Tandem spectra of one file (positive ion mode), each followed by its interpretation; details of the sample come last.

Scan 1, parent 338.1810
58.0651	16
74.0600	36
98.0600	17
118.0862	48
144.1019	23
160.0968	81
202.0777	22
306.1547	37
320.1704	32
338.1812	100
Composition C14H28NO8+; not identified further. Retention time: 1.4 min.
Peaks: m/z 338.1812 precursor | m/z 320.1704 C14H26NO7+ (loss of H2O) | m/z 306.1547 C13H24NO7+ (loss of CH4O) | m/z 160.0968 C7H14NO3+ | m/z 144.1019 C7H14NO2+ | m/z 118.0862 C5H12NO2+ | m/z 98.0600 C5H8NO+ | m/z 74.0600 C3H8NO+ | m/z 58.0651 C3H8N+

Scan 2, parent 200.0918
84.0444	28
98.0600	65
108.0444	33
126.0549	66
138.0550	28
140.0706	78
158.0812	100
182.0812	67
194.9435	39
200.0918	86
Composition C9H14NO4+; not identified further. May be an in-source fragment. Retention time: 1.4 min.
Peaks: m/z 200.0918 precursor | m/z 182.0812 C9H12NO3+ (loss of H2O) | m/z 158.0812 C7H12NO3+ (loss of C2H2O) | m/z 140.0706 C7H10NO2+ (loss of C2H4O2) | m/z 138.0550 C7H8NO2+ (loss of C2H6O2) | m/z 126.0549 C6H8NO2+ (loss of C3H6O2) | m/z 108.0444 C6H6NO+ (loss of C3H8O3) | m/z 98.0600 C5H8NO+ | m/z 84.0444 C4H6NO+

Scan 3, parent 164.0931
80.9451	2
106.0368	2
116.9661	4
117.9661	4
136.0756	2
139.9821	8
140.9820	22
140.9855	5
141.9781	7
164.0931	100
Unknown. Retention time: 1.4 min.

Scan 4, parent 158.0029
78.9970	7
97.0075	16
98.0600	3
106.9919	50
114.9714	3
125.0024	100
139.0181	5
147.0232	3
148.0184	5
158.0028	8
Unassigned. Retention time: 1.4 min.

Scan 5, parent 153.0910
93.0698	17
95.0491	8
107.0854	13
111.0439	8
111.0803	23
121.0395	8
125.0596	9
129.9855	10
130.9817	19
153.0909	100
Composition C9H13O2+; not identified further. Retention time: 1.4 min.
Peaks: m/z 153.0909 precursor | m/z 125.0596 C7H9O2+ (loss of C2H4) | m/z 111.0803 C7H11O+ (loss of C2H2O) | m/z 111.0439 C6H7O2+ (loss of C3H6) | m/z 107.0854 C8H11+ (loss of CH2O2) | m/z 95.0491 C6H7O+ (loss of C3H6O) | m/z 93.0698 C7H9+ (loss of C2H4O2)

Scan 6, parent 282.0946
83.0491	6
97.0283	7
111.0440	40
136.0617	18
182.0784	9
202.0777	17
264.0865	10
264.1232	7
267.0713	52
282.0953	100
C11H17NNaO6+; most likely C11H17NO6 as [M+Na]+. No structure assigned. Class: Carboxylic acids and derivatives. Another ion of the same compound would help confirm this. Retention time: 1.4 min.
Peaks: m/z 282.0953 precursor | m/z 267.0713 C10H14NNaO6+• | m/z 182.0784 C7H13NNaO3+ | m/z 111.0440 C6H7O2+ | m/z 97.0283 C5H5O2+ | m/z 83.0491 C5H7O+

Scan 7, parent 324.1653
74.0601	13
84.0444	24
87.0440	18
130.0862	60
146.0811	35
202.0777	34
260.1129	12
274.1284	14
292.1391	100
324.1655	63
Composition C13H26NO8+; not identified further. Retention time: 1.4 min.
Peaks: m/z 324.1655 precursor | m/z 292.1391 C12H22NO7+ (loss of CH4O) | m/z 274.1284 C12H20NO6+ (loss of CH6O2) | m/z 260.1129 C11H18NO6+ (loss of C2H8O2) | m/z 146.0811 C6H12NO3+ | m/z 130.0862 C6H12NO2+ | m/z 87.0440 C4H7O2+ | m/z 84.0444 C4H6NO+ | m/z 74.0601 C3H8NO+

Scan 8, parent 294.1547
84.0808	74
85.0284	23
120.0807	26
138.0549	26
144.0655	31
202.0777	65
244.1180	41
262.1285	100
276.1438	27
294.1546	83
C12H24NO7+; most likely C12H23NO7 as [M+H]+. No structure assigned. Class: Organooxygen compounds. Retention time: 1.4 min.
Peaks: m/z 294.1546 precursor | m/z 276.1438 C12H22NO6+ (loss of H2O) | m/z 262.1285 C11H20NO6+ (loss of CH4O) | m/z 244.1180 C11H18NO5+ (loss of CH6O2) | m/z 144.0655 C6H10NO3+ | m/z 138.0549 C7H8NO2+ | m/z 120.0807 C8H10N+ | m/z 85.0284 C4H5O2+ | m/z 84.0808 C5H10N+

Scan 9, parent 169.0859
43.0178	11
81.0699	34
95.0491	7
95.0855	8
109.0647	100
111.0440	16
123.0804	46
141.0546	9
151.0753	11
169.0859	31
C9H13O3+; most likely C9H12O3 as [M+H]+. No structure assigned. Retention time: 1.5 min.
Peaks: m/z 169.0859 precursor | m/z 151.0753 C9H11O2+ (loss of H2O) | m/z 141.0546 C7H9O3+ (loss of C2H4) | m/z 111.0440 C6H7O2+ (loss of C3H6O) | m/z 109.0647 C7H9O+ (loss of C2H4O2) | m/z 95.0855 C7H11+ (loss of C2H2O3) | m/z 95.0491 C6H7O+ (loss of C3H6O2) | m/z 81.0699 C6H9+ (loss of C3H4O3) | m/z 43.0178 C2H3O+
Chance of each structure for C9H12O3 [M+H]+: 3-methyl-2-(3-oxobutyl)-2H-furan-5-one, CC(=O)CCC1OC(=O)C=C1C: 0.27 | 3,5-dimethyl-5-(2-oxopropyl)furan-2-one, CC(=O)CC1(C)C=C(C)C(=O)O1: 0.14 | CC(=O)CCC1=C(C)COC1=O (in silico): 0.05 | not listed: 0.54

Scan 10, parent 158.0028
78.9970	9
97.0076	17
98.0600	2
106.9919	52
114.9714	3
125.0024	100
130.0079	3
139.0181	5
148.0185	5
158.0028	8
Unknown. Retention time: 1.5 min.

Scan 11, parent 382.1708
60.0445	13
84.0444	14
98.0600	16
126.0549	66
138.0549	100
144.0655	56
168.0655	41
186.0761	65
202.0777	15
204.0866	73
C15H28NO10+; most likely C15H27NO10 as [M+H]+. No structure assigned. Retention time: 1.6 min.
Peaks: m/z 204.0866 C8H14NO5+ | m/z 186.0761 C8H12NO4+ | m/z 168.0655 C8H10NO3+ | m/z 144.0655 C6H10NO3+ | m/z 138.0549 C7H8NO2+ | m/z 126.0549 C6H8NO2+ | m/z 98.0600 C5H8NO+ | m/z 84.0444 C4H6NO+ | m/z 60.0445 C2H6NO+

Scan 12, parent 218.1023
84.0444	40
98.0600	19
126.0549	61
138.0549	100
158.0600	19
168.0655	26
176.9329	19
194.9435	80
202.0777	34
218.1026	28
Composition C9H16NO5+; not identified further. Retention time: 1.6 min.
Peaks: m/z 218.1026 precursor | m/z 168.0655 C8H10NO3+ (loss of CH6O2) | m/z 138.0549 C7H8NO2+ (loss of C2H8O3) | m/z 126.0549 C6H8NO2+ (loss of C3H8O3) | m/z 98.0600 C5H8NO+ | m/z 84.0444 C4H6NO+

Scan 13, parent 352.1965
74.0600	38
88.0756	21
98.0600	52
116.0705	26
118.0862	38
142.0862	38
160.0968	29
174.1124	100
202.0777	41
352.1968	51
C15H30NO8+; most likely C15H29NO8 as [M+H]+. No structure assigned. Retention time: 1.6 min.
Peaks: m/z 352.1968 precursor | m/z 174.1124 C8H16NO3+ | m/z 160.0968 C7H14NO3+ | m/z 142.0862 C7H12NO2+ | m/z 118.0862 C5H12NO2+ | m/z 116.0705 C5H10NO2+ | m/z 98.0600 C5H8NO+ | m/z 88.0756 C4H10NO+ | m/z 74.0600 C3H8NO+

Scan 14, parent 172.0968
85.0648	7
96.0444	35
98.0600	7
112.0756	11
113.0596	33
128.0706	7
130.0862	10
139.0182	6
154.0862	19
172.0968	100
Composition C8H14NO3+; not identified further. Retention time: 1.6 min.
Peaks: m/z 172.0968 precursor | m/z 154.0862 C8H12NO2+ (loss of H2O) | m/z 130.0862 C6H12NO2+ (loss of C2H2O) | m/z 128.0706 C6H10NO2+ (loss of C2H4O) | m/z 113.0596 C6H9O2+ (loss of C2H5NO) | m/z 112.0756 C6H10NO+ (loss of C2H4O2) | m/z 98.0600 C5H8NO+ (loss of C3H6O2) | m/z 96.0444 C5H6NO+ (loss of C3H8O2) | m/z 85.0648 C5H9O+ (loss of C3H5NO2)

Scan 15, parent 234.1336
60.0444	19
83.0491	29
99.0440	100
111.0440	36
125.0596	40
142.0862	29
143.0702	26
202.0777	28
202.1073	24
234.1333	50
C10H20NO5+; most likely C10H19NO5 as [M+H]+. No structure assigned. Retention time: 1.6 min.
Peaks: m/z 234.1333 precursor | m/z 202.1073 C9H16NO4+ (loss of CH4O) | m/z 143.0702 C7H11O3+ (loss of C3H9NO2) | m/z 142.0862 C7H12NO2+ (loss of C3H8O3) | m/z 125.0596 C7H9O2+ | m/z 111.0440 C6H7O2+ | m/z 99.0440 C5H7O2+ | m/z 83.0491 C5H7O+ | m/z 60.0444 C2H6NO+

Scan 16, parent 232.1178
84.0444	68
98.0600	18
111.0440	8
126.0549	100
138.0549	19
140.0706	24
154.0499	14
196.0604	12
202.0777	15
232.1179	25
Composition C10H18NO5+; not identified further. Retention time: 1.6 min.
Peaks: m/z 232.1179 precursor | m/z 154.0499 C7H8NO3+ (loss of C3H10O2) | m/z 140.0706 C7H10NO2+ (loss of C3H8O3) | m/z 138.0549 C7H8NO2+ (loss of C3H10O3) | m/z 126.0549 C6H8NO2+ | m/z 111.0440 C6H7O2+ | m/z 98.0600 C5H8NO+ | m/z 84.0444 C4H6NO+

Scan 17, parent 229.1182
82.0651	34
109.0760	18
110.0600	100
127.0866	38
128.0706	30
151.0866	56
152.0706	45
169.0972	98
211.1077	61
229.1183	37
Composition C10H17N2O4+; not identified further. Retention time: 1.6 min.
Peaks: m/z 229.1183 precursor | m/z 211.1077 C10H15N2O3+ (loss of H2O) | m/z 169.0972 C8H13N2O2+ (loss of C2H4O2) | m/z 152.0706 C8H10NO2+ (loss of C2H7NO2) | m/z 151.0866 C8H11N2O+ (loss of C2H6O3) | m/z 128.0706 C6H10NO2+ | m/z 127.0866 C6H11N2O+ | m/z 110.0600 C6H8NO+ | m/z 109.0760 C6H9N2+ | m/z 82.0651 C5H8N+
Chance of each structure for C10H18N2O5 [M+H-H2O]+: CC(=O)NC1C(O)OC(C)C(O)C1NC(C)=O: 0.05 | 2,4-diacetamido-2,4,6-trideoxy-altrose, CC(=O)NC1C(C)OC(O)C(NC(C)=O)C1O: 0.05 | not listed: 0.90

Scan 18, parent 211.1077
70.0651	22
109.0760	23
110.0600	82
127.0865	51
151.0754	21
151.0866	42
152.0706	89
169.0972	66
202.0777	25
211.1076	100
Composition C10H15N2O3+; not identified further. Retention time: 1.6 min.
Peaks: m/z 211.1076 precursor | m/z 169.0972 C8H13N2O2+ (loss of C2H2O) | m/z 152.0706 C8H10NO2+ (loss of C2H5NO) | m/z 151.0866 C8H11N2O+ (loss of C2H4O2) | m/z 151.0754 C9H11O2+ (loss of CH4N2O) | m/z 127.0865 C6H11N2O+ (loss of C4H4O2) | m/z 110.0600 C6H8NO+ | m/z 109.0760 C6H9N2+ | m/z 70.0651 C4H8N+

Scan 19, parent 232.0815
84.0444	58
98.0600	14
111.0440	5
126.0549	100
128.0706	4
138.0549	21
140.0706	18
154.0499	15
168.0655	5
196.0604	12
Composition C9H14NO6+; not identified further. Retention time: 1.7 min.
Peaks: m/z 196.0604 C9H10NO4+ (loss of 2 H2O) | m/z 168.0655 C8H10NO3+ (loss of CH2O2 + H2O) | m/z 154.0499 C7H8NO3+ (loss of C2H6O3) | m/z 140.0706 C7H10NO2+ (loss of C2H4O4) | m/z 138.0549 C7H8NO2+ (loss of C2H6O4) | m/z 128.0706 C6H10NO2+ | m/z 126.0549 C6H8NO2+ | m/z 111.0440 C6H7O2+ | m/z 98.0600 C5H8NO+ | m/z 84.0444 C4H6NO+

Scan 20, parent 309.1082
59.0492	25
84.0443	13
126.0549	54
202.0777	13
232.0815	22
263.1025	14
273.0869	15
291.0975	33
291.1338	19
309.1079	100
Composition C14H17N2O6+; not identified further. Retention time: 1.7 min.
Peaks: m/z 309.1079 precursor | m/z 291.0975 C14H15N2O5+ (loss of H2O) | m/z 273.0869 C14H13N2O4+ (loss of 2 H2O) | m/z 263.1025 C13H15N2O4+ (loss of CH2O2) | m/z 232.0815 C9H14NO6+ (loss of C5H3N) | m/z 126.0549 C6H8NO2+ | m/z 84.0443 C4H6NO+ | m/z 59.0492 C3H7O+
Chance of each structure for C14H16N2O6 [M+H]+: Indicaxanthin, O=C([O-])C1=CC(=CC=[N+]2CCCC2C(=O)O)CC(C(=O)O)N1: 0.10 | not listed: 0.90

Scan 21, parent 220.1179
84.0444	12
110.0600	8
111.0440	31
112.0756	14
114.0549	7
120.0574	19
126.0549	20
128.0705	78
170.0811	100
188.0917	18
C9H18NO5+; most likely C9H17NO5 as [M+H]+. No structure assigned. Class: Organooxygen compounds. Retention time: 1.7 min.
Peaks: m/z 188.0917 C8H14NO4+ (loss of CH4O) | m/z 170.0811 C8H12NO3+ (loss of CH6O2) | m/z 128.0705 C6H10NO2+ (loss of C3H8O3) | m/z 126.0549 C6H8NO2+ (loss of C3H10O3) | m/z 120.0574 C8H8O+• | m/z 114.0549 C5H8NO2+ | m/z 112.0756 C6H10NO+ | m/z 111.0440 C6H7O2+ | m/z 110.0600 C6H8NO+ | m/z 84.0444 C4H6NO+

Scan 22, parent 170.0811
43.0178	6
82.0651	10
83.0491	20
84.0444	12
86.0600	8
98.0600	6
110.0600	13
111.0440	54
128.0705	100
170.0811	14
Composition C8H12NO3+; not identified further. May be an in-source fragment. Retention time: 1.7 min.
Peaks: m/z 170.0811 precursor | m/z 128.0705 C6H10NO2+ (loss of C2H2O) | m/z 111.0440 C6H7O2+ (loss of C2H5NO) | m/z 110.0600 C6H8NO+ (loss of C2H4O2) | m/z 98.0600 C5H8NO+ (loss of C3H4O2) | m/z 86.0600 C4H8NO+ (loss of C4H4O2) | m/z 84.0444 C4H6NO+ (loss of C4H6O2) | m/z 83.0491 C5H7O+ (loss of C3H5NO2) | m/z 82.0651 C5H8N+ (loss of C3H4O3) | m/z 43.0178 C2H3O+

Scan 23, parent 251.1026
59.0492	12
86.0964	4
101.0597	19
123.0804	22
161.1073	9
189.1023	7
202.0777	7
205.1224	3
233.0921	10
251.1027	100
Composition C12H15N2O4+; not identified further. Retention time: 1.7 min.
Peaks: m/z 251.1027 precursor | m/z 233.0921 C12H13N2O3+ (loss of H2O) | m/z 189.1023 C11H13N2O+ (loss of CH2O3) | m/z 161.1073 C10H13N2+ (loss of C2H2O4) | m/z 101.0597 C5H9O2+ | m/z 59.0492 C3H7O+

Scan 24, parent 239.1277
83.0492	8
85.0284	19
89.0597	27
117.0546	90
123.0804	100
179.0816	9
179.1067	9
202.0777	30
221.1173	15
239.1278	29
C13H19O4+; most likely C13H18O4 as [M+H]+. No structure assigned. Retention time: 1.7 min.
Peaks: m/z 239.1278 precursor | m/z 221.1173 C13H17O3+ (loss of H2O) | m/z 179.1067 C11H15O2+ (loss of C2H4O2) | m/z 117.0546 C5H9O3+ | m/z 89.0597 C4H9O2+ | m/z 85.0284 C4H5O2+ | m/z 83.0492 C5H7O+

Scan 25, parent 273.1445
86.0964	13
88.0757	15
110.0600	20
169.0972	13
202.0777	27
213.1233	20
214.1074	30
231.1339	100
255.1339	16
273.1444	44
Composition C12H21N2O5+; not identified further. Retention time: 1.7 min.
Peaks: m/z 273.1444 precursor | m/z 255.1339 C12H19N2O4+ (loss of H2O) | m/z 231.1339 C10H19N2O4+ (loss of C2H2O) | m/z 214.1074 C10H16NO4+ (loss of C2H5NO) | m/z 213.1233 C10H17N2O3+ (loss of C2H4O2) | m/z 169.0972 C8H13N2O2+ | m/z 110.0600 C6H8NO+ | m/z 88.0757 C4H10NO+ | m/z 86.0964 C5H12N+

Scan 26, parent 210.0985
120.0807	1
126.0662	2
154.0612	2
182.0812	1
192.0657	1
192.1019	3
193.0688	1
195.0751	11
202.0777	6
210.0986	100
C8H12N5O2+; most likely C8H11N5O2 as [M+H]+. No structure assigned. Retention time: 1.8 min.
Peaks: m/z 210.0986 precursor | m/z 195.0751 C7H9N5O2+• | m/z 154.0612 C6H8N3O2+ (loss of C2H4N2) | m/z 126.0662 C5H8N3O+ (loss of C3H4N2O)

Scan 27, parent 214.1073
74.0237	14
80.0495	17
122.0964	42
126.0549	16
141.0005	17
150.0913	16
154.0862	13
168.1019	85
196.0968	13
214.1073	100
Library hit: kainic acid; C10H15NO4; [M+H]+; C=C(C)C1CNC(C(=O)O)C1CC(=O)O. May be an in-source fragment of scan 25. Retention time: 1.8 min.
Peaks: m/z 214.1073 precursor | m/z 196.0968 C10H14NO3+ (loss of H2O) | m/z 168.1019 C9H14NO2+ (loss of CH2O2) | m/z 154.0862 C8H12NO2+ (loss of C2H4O2) | m/z 150.0913 C9H12NO+ (loss of CH2O2 + H2O) | m/z 126.0549 C6H8NO2+ (loss of C4H8O2) | m/z 122.0964 C8H12N+ (loss of C2H4O4) | m/z 80.0495 C5H6N+ | m/z 74.0237 C2H4NO2+

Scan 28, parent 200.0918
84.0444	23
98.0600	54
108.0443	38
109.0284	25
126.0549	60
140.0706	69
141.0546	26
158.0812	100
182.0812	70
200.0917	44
Composition C9H14NO4+; not identified further. Retention time: 1.8 min.
Peaks: m/z 200.0917 precursor | m/z 182.0812 C9H12NO3+ (loss of H2O) | m/z 158.0812 C7H12NO3+ (loss of C2H2O) | m/z 141.0546 C7H9O3+ (loss of C2H5NO) | m/z 140.0706 C7H10NO2+ (loss of C2H4O2) | m/z 126.0549 C6H8NO2+ (loss of C3H6O2) | m/z 109.0284 C6H5O2+ (loss of C3H9NO2) | m/z 108.0443 C6H6NO+ (loss of C3H8O3) | m/z 98.0600 C5H8NO+ | m/z 84.0444 C4H6NO+

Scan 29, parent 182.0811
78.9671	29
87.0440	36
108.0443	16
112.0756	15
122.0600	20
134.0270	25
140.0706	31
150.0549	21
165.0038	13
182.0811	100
Composition C9H12NO3+; not identified further. Retention time: 1.8 min.
Peaks: m/z 182.0811 precursor | m/z 150.0549 C8H8NO2+ (loss of CH4O) | m/z 140.0706 C7H10NO2+ (loss of C2H2O) | m/z 122.0600 C7H8NO+ (loss of C2H4O2) | m/z 112.0756 C6H10NO+ (loss of C3H2O2) | m/z 108.0443 C6H6NO+ (loss of C3H6O2) | m/z 87.0440 C4H7O2+ (loss of C5H5NO)

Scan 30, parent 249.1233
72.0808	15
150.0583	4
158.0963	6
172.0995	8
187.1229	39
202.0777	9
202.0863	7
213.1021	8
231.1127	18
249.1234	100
Composition C13H17N2O3+; not identified further. Retention time: 1.8 min.
Peaks: m/z 249.1234 precursor | m/z 231.1127 C13H15N2O2+ (loss of H2O) | m/z 213.1021 C13H13N2O+ (loss of 2 H2O) | m/z 187.1229 C12H15N2+ (loss of CH2O3) | m/z 172.0995 C11H12N2+• | m/z 158.0963 C11H12N+ (loss of C2H5NO3) | m/z 72.0808 C4H10N+

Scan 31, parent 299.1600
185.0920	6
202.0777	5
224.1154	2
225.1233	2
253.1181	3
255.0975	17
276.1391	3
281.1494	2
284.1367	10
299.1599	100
Composition C14H23N2O5+; not identified further. Retention time: 1.9 min.
Peaks: m/z 299.1599 precursor | m/z 284.1367 C13H20N2O5+• | m/z 281.1494 C14H21N2O4+ (loss of H2O) | m/z 255.0975 C11H15N2O5+ (loss of C3H8) | m/z 253.1181 C12H17N2O4+ (loss of C2H6O) | m/z 225.1233 C11H17N2O3+ (loss of C3H6O2) | m/z 224.1154 C11H16N2O3+• | m/z 185.0920 C8H13N2O3+

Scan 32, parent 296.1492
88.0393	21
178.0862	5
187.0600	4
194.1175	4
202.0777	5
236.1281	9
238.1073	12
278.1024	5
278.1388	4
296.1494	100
Composition C15H22NO5+; not identified further. Retention time: 1.9 min.
Peaks: m/z 296.1494 precursor | m/z 278.1388 C15H20NO4+ (loss of H2O) | m/z 238.1073 C12H16NO4+ (loss of C3H6O) | m/z 236.1281 C13H18NO3+ (loss of C2H4O2) | m/z 194.1175 C11H16NO2+ | m/z 187.0600 C8H11O5+ | m/z 178.0862 C10H12NO2+ | m/z 88.0393 C3H6NO2+

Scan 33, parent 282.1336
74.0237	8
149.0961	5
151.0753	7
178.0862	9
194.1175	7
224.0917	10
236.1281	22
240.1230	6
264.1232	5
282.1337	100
C14H20NO5+; most likely C14H19NO5 as [M+H]+. No structure assigned. Retention time: 2.0 min.
Peaks: m/z 282.1337 precursor | m/z 264.1232 C14H18NO4+ (loss of H2O) | m/z 240.1230 C12H18NO4+ (loss of C2H2O) | m/z 236.1281 C13H18NO3+ (loss of CH2O2) | m/z 224.0917 C11H14NO4+ (loss of C3H6O) | m/z 194.1175 C11H16NO2+ (loss of C3H4O3) | m/z 178.0862 C10H12NO2+ | m/z 151.0753 C9H11O2+ | m/z 149.0961 C10H13O+ | m/z 74.0237 C2H4NO2+

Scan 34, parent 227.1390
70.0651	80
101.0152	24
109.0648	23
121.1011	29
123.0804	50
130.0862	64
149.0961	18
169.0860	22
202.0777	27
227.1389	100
C11H19N2O3+; most likely C11H18N2O3 as [M+H]+. No structure assigned. Retention time: 2.0 min.
Peaks: m/z 227.1389 precursor | m/z 169.0860 C9H13O3+ (loss of C2H6N2) | m/z 149.0961 C10H13O+ (loss of CH6N2O2) | m/z 130.0862 C6H12NO2+ (loss of C5H7NO) | m/z 109.0648 C7H9O+ | m/z 70.0651 C4H8N+

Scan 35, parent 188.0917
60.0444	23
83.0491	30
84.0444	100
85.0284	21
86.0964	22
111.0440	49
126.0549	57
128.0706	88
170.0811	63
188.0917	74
Composition C8H14NO4+; not identified further. Class: Organooxygen compounds. May be an in-source fragment. Retention time: 2.0 min.
Peaks: m/z 188.0917 precursor | m/z 170.0811 C8H12NO3+ (loss of H2O) | m/z 128.0706 C6H10NO2+ (loss of C2H4O2) | m/z 126.0549 C6H8NO2+ (loss of C2H6O2) | m/z 111.0440 C6H7O2+ (loss of C2H7NO2) | m/z 86.0964 C5H12N+ | m/z 85.0284 C4H5O2+ | m/z 84.0444 C4H6NO+ | m/z 83.0491 C5H7O+ | m/z 60.0444 C2H6NO+

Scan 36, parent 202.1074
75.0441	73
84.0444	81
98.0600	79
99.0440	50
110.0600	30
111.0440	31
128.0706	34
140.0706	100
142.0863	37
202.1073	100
Composition C9H16NO4+; not identified further. Retention time: 2.0 min.
Peaks: m/z 202.1073 precursor | m/z 142.0863 C7H12NO2+ (loss of C2H4O2) | m/z 140.0706 C7H10NO2+ (loss of C2H6O2) | m/z 128.0706 C6H10NO2+ (loss of C3H6O2) | m/z 111.0440 C6H7O2+ (loss of C3H9NO2) | m/z 110.0600 C6H8NO+ (loss of C3H8O3) | m/z 99.0440 C5H7O2+ | m/z 98.0600 C5H8NO+ | m/z 84.0444 C4H6NO+ | m/z 75.0441 C3H7O2+

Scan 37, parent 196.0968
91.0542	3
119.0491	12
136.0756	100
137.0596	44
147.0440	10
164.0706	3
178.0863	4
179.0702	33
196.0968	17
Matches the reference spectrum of Tyrosine methyl ester. Formula C10H13NO3, ion [M+H]+, structure COC(=O)C(N)Cc1ccc(O)cc1. A positional isomer or stereoisomer could give the same spectrum. Retention time: 2.0 min.
Peaks: m/z 196.0968 precursor | m/z 179.0702 C10H11O3+ (loss of NH3) | m/z 147.0440 C9H7O2+ (loss of CH7NO) | m/z 137.0596 C8H9O2+ (loss of C2H5NO) | m/z 136.0756 C8H10NO+ tyrosine immonium | m/z 119.0491 C8H7O+ (loss of C2H7NO2) | m/z 91.0542 C7H7+ benzyl/tropylium

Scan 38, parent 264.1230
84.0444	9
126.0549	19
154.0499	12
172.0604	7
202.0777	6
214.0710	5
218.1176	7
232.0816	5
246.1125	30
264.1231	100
Composition C14H18NO4+; not identified further. Retention time: 2.0 min.
Peaks: m/z 264.1231 precursor | m/z 246.1125 C14H16NO3+ (loss of H2O) | m/z 218.1176 C13H16NO2+ (loss of CH2O2) | m/z 172.0604 C7H10NO4+ (loss of C7H8) | m/z 154.0499 C7H8NO3+ | m/z 126.0549 C6H8NO2+ | m/z 84.0444 C4H6NO+

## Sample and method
MS platform: Orbitrap Exploris 120
Preparation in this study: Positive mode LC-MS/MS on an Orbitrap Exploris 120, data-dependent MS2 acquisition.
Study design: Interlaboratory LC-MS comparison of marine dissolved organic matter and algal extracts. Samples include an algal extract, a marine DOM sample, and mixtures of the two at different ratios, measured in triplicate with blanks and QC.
Sample: method: positive mode, MS2, Orbitrap Exploris 120; material: marine dissolved organic matter
Data set: DOM Interlab LCMS Study - Lab 19
Keywords: Marine DOM, Algal Extract, Interlab LCMS Study
